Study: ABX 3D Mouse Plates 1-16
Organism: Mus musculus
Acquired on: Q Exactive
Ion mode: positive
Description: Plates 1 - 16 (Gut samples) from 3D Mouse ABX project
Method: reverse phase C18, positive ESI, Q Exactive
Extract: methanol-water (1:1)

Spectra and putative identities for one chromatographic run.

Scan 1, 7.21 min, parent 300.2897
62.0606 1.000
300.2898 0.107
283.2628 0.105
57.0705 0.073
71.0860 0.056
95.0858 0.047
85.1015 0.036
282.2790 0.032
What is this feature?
Peaks explained: 283.2628 C18H35O2+, 62.0606 C2H8NO+. Level 2: Palmitoylethanolamide | C18H37NO2 | [M+H]+ | CCCCCCCCCCCCCCCC(=O)NCCO Shorthand NAE 16:0. Chain isomers are possible.

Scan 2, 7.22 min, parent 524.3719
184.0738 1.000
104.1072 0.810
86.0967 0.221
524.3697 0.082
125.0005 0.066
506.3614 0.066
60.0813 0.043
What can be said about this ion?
Assigned ions: 506.3614 C26H53NO6P+, 184.0738 C5H15NO4P+, 125.0005 C2H6O4P+, 104.1072 C5H14NO+, 86.0967 C5H12N+, 60.0813 C3H10N+. Fragments are those of a lysophosphatidylcholine. Mass fits LPC 18:0, C26H54NO7P, as [M+H]+.

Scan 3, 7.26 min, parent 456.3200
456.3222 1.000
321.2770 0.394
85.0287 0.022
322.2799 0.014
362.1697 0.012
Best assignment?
Unknown.

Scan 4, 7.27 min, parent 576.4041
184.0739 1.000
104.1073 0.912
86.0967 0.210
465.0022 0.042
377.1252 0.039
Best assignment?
Assigned ions: 184.0739 C5H15NO4P+, 104.1073 C5H14NO+. [M+H]+ of LPC 22:2, C30H58NO7P (rule-based lipid annotation).

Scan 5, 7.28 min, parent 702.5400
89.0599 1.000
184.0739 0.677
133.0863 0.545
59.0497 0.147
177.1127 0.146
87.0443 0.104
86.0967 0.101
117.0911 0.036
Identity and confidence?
Fragments: 184.0739 C5H15NO4P+, 87.0443 C4H7O2+, 86.0967 C5H12N+, 59.0497 C3H7O+. The ion is best explained as C39H77NO7P+.

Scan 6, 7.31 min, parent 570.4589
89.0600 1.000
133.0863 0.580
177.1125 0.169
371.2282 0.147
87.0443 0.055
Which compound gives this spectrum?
Main product ions: 371.2282 C16H35O9+, 177.1125 C8H17O4+, 133.0863 C6H13O3+, 89.0600 C4H9O2+. Ion C29H64NO9+, likely [M+NH4]+ of C29H60O9; structure open. Likely class: Organooxygen compounds.
Structure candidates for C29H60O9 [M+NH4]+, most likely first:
- CCCCCCCCCCCC(C)OCCOCCOCCOCCOCCOCCOCCOCCO: 0.26
- CCCCCCCCCCCCCOCCOCCOCCOCCOCCOCCOCCOCCO: 0.14
- CCCCCCCCCCC(CC)OCCOCCOCCOCCOCCOCCOCCOCCO (in silico): 0.04
- CCCCCCC(CCCCCC)OCCOCCOCCOCCOCCOCCOCCOCCO (in silico): 0.03
- something else: 0.53

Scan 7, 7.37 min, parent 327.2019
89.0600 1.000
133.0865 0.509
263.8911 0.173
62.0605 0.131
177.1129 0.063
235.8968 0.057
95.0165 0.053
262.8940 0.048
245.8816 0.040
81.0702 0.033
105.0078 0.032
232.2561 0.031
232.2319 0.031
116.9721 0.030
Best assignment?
Fragments: 177.1129 C8H17O4+, 133.0865 C6H13O3+, 89.0600 C4H9O2+. [M+H]+ of C14H30O8: heptaethylene glycol, OCCOCCOCCOCCOCCOCCOCCO. Likely class: Organooxygen compounds.
Structure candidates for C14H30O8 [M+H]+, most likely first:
- heptaethylene glycol, OCCOCCOCCOCCOCCOCCOCCO: 0.98
- something else: 0.02

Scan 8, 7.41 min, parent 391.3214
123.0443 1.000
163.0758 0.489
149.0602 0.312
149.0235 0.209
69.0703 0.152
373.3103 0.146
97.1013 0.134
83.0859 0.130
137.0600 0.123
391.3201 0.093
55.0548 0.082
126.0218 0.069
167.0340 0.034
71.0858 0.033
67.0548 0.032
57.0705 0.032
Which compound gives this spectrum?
Peaks explained: 163.0758 C10H11O2+, 149.0602 C9H9O2+, 123.0443 C7H7O2+. The ion is C25H43O3+. Likely class: Fatty Acyls.
Structure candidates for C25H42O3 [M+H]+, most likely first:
- 1-(3,5-dihydroxyphenyl)nonadecan-2-one, CCCCCCCCCCCCCCCCCC(=O)Cc1cc(O)cc(O)c1: 0.10
- OCCCCCCCCCCC=CCCCCCCCc1cc(O)cc(O)c1 (in silico): 0.03
- something else: 0.87

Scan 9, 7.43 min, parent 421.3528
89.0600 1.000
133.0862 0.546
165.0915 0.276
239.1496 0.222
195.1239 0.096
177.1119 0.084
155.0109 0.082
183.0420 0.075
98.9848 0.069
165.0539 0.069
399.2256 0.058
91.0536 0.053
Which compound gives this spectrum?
Fragment formulas: 239.1496 C10H23O6+, 195.1239 C8H19O5+, 165.0915 C10H13O2+, 91.0536 C7H7+. Ion C23H49O6+, likely [M+H]+ of C23H48O6; structure open. Likely class: Organooxygen compounds.
Structure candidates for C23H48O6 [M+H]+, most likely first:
- 2-[2-[2-[2-(2-tridecoxyethoxy)ethoxy]ethoxy]ethoxy]ethanol, CCCCCCCCCCCCCOCCOCCOCCOCCOCCO: 0.12
- CCCCCCCCCCCC(C)OCCOCCOCCOCCOCCO (in silico): 0.03
- something else: 0.85

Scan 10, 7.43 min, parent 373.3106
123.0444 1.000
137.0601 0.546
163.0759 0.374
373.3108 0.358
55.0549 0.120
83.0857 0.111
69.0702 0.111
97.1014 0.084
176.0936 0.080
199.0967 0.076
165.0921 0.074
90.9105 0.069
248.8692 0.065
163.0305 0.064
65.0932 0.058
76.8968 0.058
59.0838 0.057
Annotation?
The ion is C25H41O2+. This ion alone may not settle the call.

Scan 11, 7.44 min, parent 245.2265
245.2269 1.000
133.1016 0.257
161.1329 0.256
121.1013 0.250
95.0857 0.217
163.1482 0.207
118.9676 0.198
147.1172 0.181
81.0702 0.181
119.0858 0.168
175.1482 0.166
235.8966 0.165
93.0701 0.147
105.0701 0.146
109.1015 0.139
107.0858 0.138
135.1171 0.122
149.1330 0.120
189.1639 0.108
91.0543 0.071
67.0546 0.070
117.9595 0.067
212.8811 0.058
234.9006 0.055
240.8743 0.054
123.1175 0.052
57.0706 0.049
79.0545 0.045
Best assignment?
Fragment formulas: 163.1482 C12H19+, 161.1329 C12H17+, 147.1172 C11H15+, 133.1016 C10H13+, 121.1013 C9H13+, 95.0857 C7H11+. The ion is C18H29+.

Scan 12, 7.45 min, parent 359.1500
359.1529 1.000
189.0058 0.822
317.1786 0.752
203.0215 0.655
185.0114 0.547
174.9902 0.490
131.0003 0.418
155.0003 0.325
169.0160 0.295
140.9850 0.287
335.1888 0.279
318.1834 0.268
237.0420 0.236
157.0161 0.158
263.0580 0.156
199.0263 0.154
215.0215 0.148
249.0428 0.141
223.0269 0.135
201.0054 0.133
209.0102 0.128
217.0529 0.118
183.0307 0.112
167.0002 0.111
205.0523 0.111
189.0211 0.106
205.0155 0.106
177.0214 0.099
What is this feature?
Unknown.

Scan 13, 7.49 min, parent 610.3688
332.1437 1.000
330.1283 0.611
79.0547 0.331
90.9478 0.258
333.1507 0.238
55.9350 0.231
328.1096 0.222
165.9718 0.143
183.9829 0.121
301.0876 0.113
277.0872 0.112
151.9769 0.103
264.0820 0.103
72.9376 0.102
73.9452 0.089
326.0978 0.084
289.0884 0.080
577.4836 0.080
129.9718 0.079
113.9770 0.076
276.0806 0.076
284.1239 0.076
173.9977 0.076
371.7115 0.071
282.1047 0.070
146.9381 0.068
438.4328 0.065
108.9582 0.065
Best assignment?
Not annotated.

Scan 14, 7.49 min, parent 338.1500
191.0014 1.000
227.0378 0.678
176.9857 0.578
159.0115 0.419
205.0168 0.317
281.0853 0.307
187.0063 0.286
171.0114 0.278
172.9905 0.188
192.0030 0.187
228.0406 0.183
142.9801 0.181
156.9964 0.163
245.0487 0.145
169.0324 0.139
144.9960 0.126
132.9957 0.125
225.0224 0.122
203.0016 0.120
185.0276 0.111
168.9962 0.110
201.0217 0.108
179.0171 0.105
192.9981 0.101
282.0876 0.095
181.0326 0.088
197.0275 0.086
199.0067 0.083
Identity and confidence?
Not annotated.

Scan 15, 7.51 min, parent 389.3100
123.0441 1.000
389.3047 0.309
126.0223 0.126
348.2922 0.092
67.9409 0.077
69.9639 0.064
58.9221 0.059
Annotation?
Unassigned.

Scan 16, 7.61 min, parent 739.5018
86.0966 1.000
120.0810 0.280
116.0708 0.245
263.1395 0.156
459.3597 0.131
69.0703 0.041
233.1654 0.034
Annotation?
Fragment formulas: 459.3597 C28H47N2O3+, 263.1395 C14H19N2O3+, 120.0810 C8H10N+, 116.0708 C5H10NO2+, 86.0966 C5H12N+, 69.0703 C5H9+. Ion C42H67N4O7+, likely [M+H]+ of C42H66N4O7; structure open. Likely class: Carboxylic acids and derivatives.
Structure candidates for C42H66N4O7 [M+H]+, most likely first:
- CCCCCC=CCC=CCCCCCCCC(=O)NC(C(=O)NC(C(=O)NC(Cc1ccccc1)C(=O)N1CCCC1C(=O)O)C(C)CC)C(C)O (in silico): 0.18
- something else: 0.82

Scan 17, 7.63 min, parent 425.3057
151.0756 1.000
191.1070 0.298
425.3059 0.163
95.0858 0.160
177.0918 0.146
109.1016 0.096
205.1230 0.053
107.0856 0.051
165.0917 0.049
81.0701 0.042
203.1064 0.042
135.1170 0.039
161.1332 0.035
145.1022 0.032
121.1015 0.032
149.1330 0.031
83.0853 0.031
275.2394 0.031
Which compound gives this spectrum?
Main product ions: 191.1070 C12H15O2+, 151.0756 C9H11O2+. The ion is C28H41O3+.

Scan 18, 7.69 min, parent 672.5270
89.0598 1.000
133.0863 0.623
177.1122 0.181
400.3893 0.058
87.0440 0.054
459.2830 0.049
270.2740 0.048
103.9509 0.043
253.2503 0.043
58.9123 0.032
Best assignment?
Peaks explained: 133.0863 C6H13O3+, 89.0598 C4H9O2+. Ion C34H74NO11+, likely [M+NH4]+ of C34H70O11; structure open. Likely class: Organooxygen compounds.
Structure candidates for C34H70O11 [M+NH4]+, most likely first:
- CCCCCCCCCCCCCCOCCOCCOCCOCCOCCOCCOCCOCCOCCOCCO: 0.28
- CCCCCCCCCCCCC(C)OCCOCCOCCOCCOCCOCCOCCOCCOCCOCCO (in silico): 0.05
- something else: 0.67

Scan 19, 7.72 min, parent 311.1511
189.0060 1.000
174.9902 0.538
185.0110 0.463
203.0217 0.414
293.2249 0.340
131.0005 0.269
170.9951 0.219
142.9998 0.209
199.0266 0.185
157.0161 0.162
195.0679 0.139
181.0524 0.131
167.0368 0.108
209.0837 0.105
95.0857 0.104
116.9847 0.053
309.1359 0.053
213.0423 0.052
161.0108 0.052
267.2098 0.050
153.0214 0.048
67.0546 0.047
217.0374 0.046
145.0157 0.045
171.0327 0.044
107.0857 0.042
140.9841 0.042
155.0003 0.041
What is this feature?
Unassigned.

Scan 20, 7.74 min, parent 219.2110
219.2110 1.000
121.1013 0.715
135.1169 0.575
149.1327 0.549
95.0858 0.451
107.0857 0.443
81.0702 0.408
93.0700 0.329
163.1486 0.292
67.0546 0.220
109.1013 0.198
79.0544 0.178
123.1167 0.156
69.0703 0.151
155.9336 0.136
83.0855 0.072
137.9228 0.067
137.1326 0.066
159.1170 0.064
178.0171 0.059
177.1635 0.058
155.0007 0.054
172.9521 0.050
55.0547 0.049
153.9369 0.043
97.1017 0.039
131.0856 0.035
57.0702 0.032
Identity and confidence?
Fragments: 149.1327 C11H17+, 135.1169 C10H15+, 121.1013 C9H13+, 95.0858 C7H11+. The ion is C16H27+.
